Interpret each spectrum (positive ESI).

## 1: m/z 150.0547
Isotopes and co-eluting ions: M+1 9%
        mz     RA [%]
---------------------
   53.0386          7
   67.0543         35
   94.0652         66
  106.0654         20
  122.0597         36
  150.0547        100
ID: Composition C8H8NO2+; not identified further. Class: Pyridines and derivatives. It comes off at 1.3 min. Energy setting: 50.

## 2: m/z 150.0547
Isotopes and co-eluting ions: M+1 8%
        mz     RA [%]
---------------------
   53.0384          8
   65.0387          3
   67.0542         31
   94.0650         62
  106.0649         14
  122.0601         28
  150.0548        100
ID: Fragments: 94.0650 C6H8N+, 67.0542 C5H7+. Composition C8H8NO2+; not identified further. Class: Pyridines and derivatives. It comes off at 1.2 min. Energy setting: 50.

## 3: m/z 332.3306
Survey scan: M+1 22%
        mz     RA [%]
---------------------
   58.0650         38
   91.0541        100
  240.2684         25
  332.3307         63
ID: [M]+ of C23H42N: Benzyl-dimethyl-tetradecylammonium, CCCCCCCCCCCCCC[N+](C)(C)Cc1ccccc1, or an isomer much like it. Class: Benzene and substituted derivatives. It comes off at 1.4 min. Energy setting: 50.
Chance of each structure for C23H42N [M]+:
Benzyl-dimethyl-tetradecylammonium, CCCCCCCCCCCCCC[N+](C)(C)Cc1ccccc1 0.97
something else 0.03

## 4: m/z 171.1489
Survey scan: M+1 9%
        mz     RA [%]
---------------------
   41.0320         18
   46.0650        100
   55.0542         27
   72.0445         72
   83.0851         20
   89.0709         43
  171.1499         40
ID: 3-Cyclohexyl-1,1-dimethylurea, CN(C)C(=O)NC1CCCCC1; C9H18N2O, [M+H]+. No standard was run. Class: Organic carbonic acids and derivatives. It comes off at 1.3 min. Energy setting: 50.
Chance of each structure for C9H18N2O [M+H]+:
3-Cyclohexyl-1,1-dimethylurea, CN(C)C(=O)NC1CCCCC1 0.92
something else 0.08

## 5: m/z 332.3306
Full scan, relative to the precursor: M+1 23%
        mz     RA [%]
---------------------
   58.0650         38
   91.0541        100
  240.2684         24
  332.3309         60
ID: Assigned ions: 240.2684 C16H34N+, 91.0541 C7H7+, 58.0650 C3H8N+. [M]+ of C23H42N: Benzyl-dimethyl-tetradecylammonium, CCCCCCCCCCCCCC[N+](C)(C)Cc1ccccc1, or an isomer much like it. Class: Benzene and substituted derivatives. It comes off at 1.2 min. Energy setting: 50.
Chance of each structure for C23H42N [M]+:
Benzyl-dimethyl-tetradecylammonium, CCCCCCCCCCCCCC[N+](C)(C)Cc1ccccc1 0.97
something else 0.03

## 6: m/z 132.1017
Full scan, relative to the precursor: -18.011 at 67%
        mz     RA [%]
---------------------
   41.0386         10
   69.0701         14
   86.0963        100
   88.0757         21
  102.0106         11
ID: Ion C6H14NO2+, likely [M+H]+ of C6H13NO2; structure open. It comes off at 1.3 min. Energy setting: 50.
Chance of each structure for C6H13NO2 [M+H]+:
Isoleucine, CCC(C)C(N)C(=O)O 0.30
Leucine, CC(C)CC(N)C(=O)O 0.04
Norleucine, CCCCC(N)C(=O)O 0.03
something else 0.63

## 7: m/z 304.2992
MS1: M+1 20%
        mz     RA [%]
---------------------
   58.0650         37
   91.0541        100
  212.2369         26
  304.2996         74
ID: Composition C21H38N+; not identified further. Class: Benzene and substituted derivatives. It comes off at 1.3 min. Energy setting: 50.

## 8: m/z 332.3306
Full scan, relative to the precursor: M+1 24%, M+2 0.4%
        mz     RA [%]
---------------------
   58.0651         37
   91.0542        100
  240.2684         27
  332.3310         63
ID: [M]+ of C23H42N: Benzyl-dimethyl-tetradecylammonium, CCCCCCCCCCCCCC[N+](C)(C)Cc1ccccc1, or an isomer much like it. Class: Benzene and substituted derivatives. It comes off at 1.3 min. Energy setting: 50.
Chance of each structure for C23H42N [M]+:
Benzyl-dimethyl-tetradecylammonium, CCCCCCCCCCCCCC[N+](C)(C)Cc1ccccc1 0.97
something else 0.03

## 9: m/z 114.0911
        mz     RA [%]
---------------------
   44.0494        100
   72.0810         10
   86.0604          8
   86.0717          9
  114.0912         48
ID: Composition C6H12NO+; not identified further. It comes off at 1.3 min. Energy setting: 50.

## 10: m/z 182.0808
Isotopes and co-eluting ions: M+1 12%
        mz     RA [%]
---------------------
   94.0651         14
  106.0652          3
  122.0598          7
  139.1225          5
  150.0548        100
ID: Ion C9H12NO3+, likely [M+H]+ of C9H11NO3; structure open. It comes off at 1.2 min. Energy setting: 50.
Chance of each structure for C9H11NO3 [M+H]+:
3-hydroxy-5-(methoxymethyl)-2-methylpyridine-4-carbaldehyde, COCc1cnc(C)c(O)c1C=O 0.13
1-methoxy-6-methyl-1,3-dihydrofuro[3,4-c]pyridin-7-ol, COC1OCc2cnc(C)c(O)c21 0.07
something else 0.80

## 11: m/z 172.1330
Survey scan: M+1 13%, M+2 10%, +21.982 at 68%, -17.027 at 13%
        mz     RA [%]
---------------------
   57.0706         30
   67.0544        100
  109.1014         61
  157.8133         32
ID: Composition C9H18NO2+; not identified further. It comes off at 1.3 min. Energy setting: 50.

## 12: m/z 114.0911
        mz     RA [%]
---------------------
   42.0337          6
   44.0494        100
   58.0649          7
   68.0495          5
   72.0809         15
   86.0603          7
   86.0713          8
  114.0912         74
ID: Fragments: 72.0809 C4H10N+, 44.0494 C2H6N+. Composition C6H12NO+; not identified further. It comes off at 1.2 min. Energy setting: 50.

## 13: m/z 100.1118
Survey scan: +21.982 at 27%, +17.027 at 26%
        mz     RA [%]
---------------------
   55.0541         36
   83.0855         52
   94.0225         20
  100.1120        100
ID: Composition C6H14N+; not identified further. It comes off at 1.3 min. Energy setting: 50.

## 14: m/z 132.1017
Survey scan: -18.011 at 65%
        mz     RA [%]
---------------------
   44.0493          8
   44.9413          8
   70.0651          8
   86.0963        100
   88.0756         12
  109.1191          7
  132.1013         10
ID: Ion C6H14NO2+, likely [M+H]+ of C6H13NO2; structure open. Class: Carboxylic acids and derivatives. It comes off at 1.2 min. Energy setting: 50.
Chance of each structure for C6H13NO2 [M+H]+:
Norleucine, CCCCC(N)C(=O)O 0.11
Leucine, CC(C)CC(N)C(=O)O 0.03
something else 0.86

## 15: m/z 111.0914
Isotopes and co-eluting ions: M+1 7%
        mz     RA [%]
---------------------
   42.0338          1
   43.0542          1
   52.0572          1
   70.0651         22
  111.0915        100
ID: Main product ions: 70.0651 C4H8N+, 43.0542 C3H7+. Composition C6H11N2+; not identified further. It comes off at 1.3 min. Energy setting: 50.

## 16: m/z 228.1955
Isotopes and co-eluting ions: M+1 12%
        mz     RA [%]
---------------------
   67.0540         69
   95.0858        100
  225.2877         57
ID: Peaks explained: 95.0858 C7H11+, 67.0540 C5H7+. Composition C13H26NO2+; not identified further. It comes off at 1.3 min. Energy setting: 50.

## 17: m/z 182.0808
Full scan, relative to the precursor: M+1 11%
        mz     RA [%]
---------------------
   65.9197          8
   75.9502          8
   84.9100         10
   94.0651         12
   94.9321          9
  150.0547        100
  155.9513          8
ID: Fragments: 150.0547 C8H8NO2+, 94.0651 C6H8N+. Composition C9H12NO3+; not identified further. It comes off at 1.3 min. Energy setting: 50.
Chance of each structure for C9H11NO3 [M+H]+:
methyl 3-amino-2-methoxybenzoate, COC(=O)c1cccc(N)c1OC 0.12
something else 0.88

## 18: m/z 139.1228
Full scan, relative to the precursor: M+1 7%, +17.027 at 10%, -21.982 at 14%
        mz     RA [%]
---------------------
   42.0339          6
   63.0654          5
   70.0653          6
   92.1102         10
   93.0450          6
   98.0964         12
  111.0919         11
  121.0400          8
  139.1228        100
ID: Composition C8H15N2+; not identified further. It comes off at 1.3 min. Energy setting: 50.

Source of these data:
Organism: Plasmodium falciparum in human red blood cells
Instrument: Thermo Orbitrap Exploris 240
Time: 12 h
Health: infected
Strain: PfD7-GFP
Dose: 41 µM
Material: red blood cells
Sample: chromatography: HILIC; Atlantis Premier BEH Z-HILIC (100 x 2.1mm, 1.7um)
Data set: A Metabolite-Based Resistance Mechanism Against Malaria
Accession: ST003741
